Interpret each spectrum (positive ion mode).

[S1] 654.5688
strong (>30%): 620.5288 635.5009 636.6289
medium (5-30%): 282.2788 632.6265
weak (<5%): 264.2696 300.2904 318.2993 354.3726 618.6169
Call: No confident match or formula. It comes off at 8.4 min.

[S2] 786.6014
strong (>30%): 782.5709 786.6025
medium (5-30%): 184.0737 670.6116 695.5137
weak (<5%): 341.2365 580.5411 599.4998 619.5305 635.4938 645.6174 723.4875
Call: Fragments are those of a phosphatidylcholine. Mass fits PC 36:2, C44H84NO8P, as [M+H]+. It comes off at 8.4 min.
Peaks:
- 184.0737 C5H15NO4P+
- 645.6174 C43H81O3+
- 786.6025 precursor

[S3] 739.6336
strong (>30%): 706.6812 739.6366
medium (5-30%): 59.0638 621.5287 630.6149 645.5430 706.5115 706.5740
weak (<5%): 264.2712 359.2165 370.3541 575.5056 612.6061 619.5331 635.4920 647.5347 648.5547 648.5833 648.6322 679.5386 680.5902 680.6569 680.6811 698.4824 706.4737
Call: No annotation. It comes off at 8.5 min.

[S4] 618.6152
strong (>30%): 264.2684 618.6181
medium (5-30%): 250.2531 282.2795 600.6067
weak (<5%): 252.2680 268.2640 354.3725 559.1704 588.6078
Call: Ion formula C41H80NO2+; adduct and structure open. It comes off at 8.7 min.
Peaks:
- 250.2531 C17H32N+
- 252.2680 C17H34N+
- 264.2684 C18H34N+
- 282.2795 C18H36NO+
- 600.6067 C41H78NO+ (loss of H2O)
- 618.6181 precursor

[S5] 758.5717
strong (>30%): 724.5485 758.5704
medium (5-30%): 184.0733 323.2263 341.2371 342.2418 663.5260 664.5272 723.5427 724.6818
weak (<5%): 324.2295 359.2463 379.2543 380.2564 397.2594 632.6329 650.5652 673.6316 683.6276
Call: phosphatidylcholine; PC 34:2; C42H80NO8P; [M+H]+. It comes off at 8.9 min.
Peaks:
- 184.0733 C5H15NO4P+
- 323.2263 C22H29NO+•
- 341.2371 C22H31NO2+•
- 664.5272 C36H75NO7P+ (loss of C6H6O)
- 758.5704 precursor

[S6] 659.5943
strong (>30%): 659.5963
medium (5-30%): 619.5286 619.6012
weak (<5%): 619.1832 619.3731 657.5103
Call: Unassigned. It comes off at 9.3 min.

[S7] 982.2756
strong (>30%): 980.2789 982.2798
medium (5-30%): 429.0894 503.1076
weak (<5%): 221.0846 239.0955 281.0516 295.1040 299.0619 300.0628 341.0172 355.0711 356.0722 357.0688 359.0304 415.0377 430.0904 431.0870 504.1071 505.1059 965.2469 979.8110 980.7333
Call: Not annotated. It comes off at 9.6 min.

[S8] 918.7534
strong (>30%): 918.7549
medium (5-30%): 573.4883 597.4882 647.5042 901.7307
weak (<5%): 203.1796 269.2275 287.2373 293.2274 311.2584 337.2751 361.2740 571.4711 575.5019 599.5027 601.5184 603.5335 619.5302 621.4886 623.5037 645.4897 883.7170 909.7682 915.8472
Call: Lipid: TG 56:9 (C59H96O6, [M+NH4]+). Sum composition; the individual chains are not resolved. It comes off at 9.9 min.
Peaks:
- 203.1796 C15H23+
- 269.2275 C20H29+
- 287.2373 C20H31O+
- 311.2584 C19H35O3+
- 571.4711 C37H63O4+
- 573.4883 C37H65O4+
- 575.5019 C37H67O4+
- 597.4882 C39H65O4+
- 599.5027 C39H67O4+
- 621.4886 C41H65O4+
- 623.5037 C41H67O4+
- 647.5042 C43H67O4+
- 901.7307 C59H97O6+ (loss of NH3)
- 918.7549 precursor

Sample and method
Source: Mus musculus
Study design: Agouti mouse dams were fed control, Mediterranean or western diets before and during pregnancy and lactation. Plasma lipidomics of offspring at about 10 months of age tests whether prenatal diet changes lipid composition and metabolic risk.
Material: plasma
Method: QTOF positive mode
Time: 10.1 months of age
Treatment: Mediterranean diet (maternal)
Project: Metabolomics Workbench ST000779 - GNPS - Lipidomics pilot project for mice exposure to bisphenol A and high fat diets
